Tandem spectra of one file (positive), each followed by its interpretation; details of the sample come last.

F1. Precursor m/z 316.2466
Main peaks: 144.1009 [C7H14NO2+], 257.1729 [C14H25O4+ (C3H9N lost)], 316.2494 [C17H34NO4+ precursor] | Other peaks: 95.0775, 119.0775, 129.0728, 133.0985, 135.1154 [C10H15+], 155.1432 [C10H19O+], 157.1007 [C12H13+], 161.1322 [C12H17+], 173.1293, 173.1524 [C10H21O2+], 186.1386, 215.9496, 258.1765, 268.0085, 306.0673
Annotation?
The ion is C17H34NO4+. Likely class: Fatty Acyls. Eluted at 282 s.

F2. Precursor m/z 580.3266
Main peaks: 148.0036 [C2H7NNaO3S+], 526.2958, 527.2903, 544.3010, 578.2906 | Other peaks: 255.2097 [C19H27+], 272.0905, 400.2861, 401.2696, 527.1886, 528.2845, 542.2513, 545.3007, 546.3082, 559.2627, 561.2574, 562.2792, 562.3170 [C29H49NNaO6S+ (H2O lost)]
Which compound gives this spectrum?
Ion C29H51NNaO7S+, likely [M+Na]+ of C29H51NO7S; structure open. Likely class: Steroids and steroid derivatives. Eluted at 314 s.

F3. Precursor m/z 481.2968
Main peaks: 107.0829, 145.1016 [C11H13+], 147.1161 [C11H15+], 159.1167 [C12H15+], 161.1331, 173.1318 [C13H17+], 187.1496 [C11H23S+], 201.1620 [C15H21+], 213.1640 [C16H21+], 215.1785 [C16H23+], 227.1802 [C14H27S+], 254.2015 [C19H26+•], 255.2095 [C19H27+], 257.2263 [C19H29+], 365.3177, 383.3274 [C27H43O+ (H2O4S lost)], 384.3329, 463.2836 [C27H43O4S+ (H2O lost)]
What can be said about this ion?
Level 3: related to the [M+H-2H2O]+ ion of a known compound, CC(CCCC(C)(O)COS(=O)(=O)O)C1CCC2C3C(O)CC4CC(O)CCC4(C)C3CC(O)C12C, with -O (-15.9949 Da). Ion formula C27H45O5S+. The link is tentative. Eluted at 320 s.

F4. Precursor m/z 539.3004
Main peaks: 441.3320 [C27H46NaO3+ (H2O4S lost)], 442.3358 | Other peaks: 201.1638 [C15H21+], 443.3394, 459.3427 [C27H48NaO4+ (SO3 lost)], 460.3450
Which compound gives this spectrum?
Ion C27H48NaO7S+, likely [M+Na]+ of C27H48O7S; structure open. Likely class: Steroids and steroid derivatives. Eluted at 327 s.

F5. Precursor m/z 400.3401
Main peaks: 144.1008 [C7H14NO2+], 400.3397 [C23H46NO4+ precursor] | Other peaks: 95.0932, 109.1013 [C8H13+], 111.0760, 121.1046, 123.0801 [C8H11O+], 129.0800, 133.9715, 177.1624 [C13H21+], 239.2347 [C16H31O+], 255.2368, 283.2628 [C18H35O2+], 311.2954 [C20H39O2+ (C3H7NO2 lost)], 339.2462, 341.2730, 342.2613 [C19H36NO4+ (C4H10 lost)], 398.3348
Annotation?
The ion is C23H46NO4+. Likely class: Fatty Acyls. Eluted at 366 s.

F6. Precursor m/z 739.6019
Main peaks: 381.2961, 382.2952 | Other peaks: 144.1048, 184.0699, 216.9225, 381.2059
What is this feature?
The ion is C42H84NaO8+. Eluted at 464 s.

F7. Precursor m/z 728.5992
Main peaks: 264.2689 [C18H34N+] | Other peaks: 135.0007, 184.0696, 200.9459, 206.8872, 216.9219, 226.9444, 252.2742, 264.2117, 264.8462, 265.2715, 266.2623, 282.2841, 530.5255 [C36H68NO+], 548.5354 [C36H70NO2+], 549.5428, 710.5946 [C42H80NO7+ (H2O lost)], 711.5834
Annotation?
[M+H]+ of HexCer 18:1;O2/18:0, C42H81NO8 (rule-based lipid annotation). Eluted at 547 s.

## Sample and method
Source given for the study: animalia
Acquired on: maXis
Preparation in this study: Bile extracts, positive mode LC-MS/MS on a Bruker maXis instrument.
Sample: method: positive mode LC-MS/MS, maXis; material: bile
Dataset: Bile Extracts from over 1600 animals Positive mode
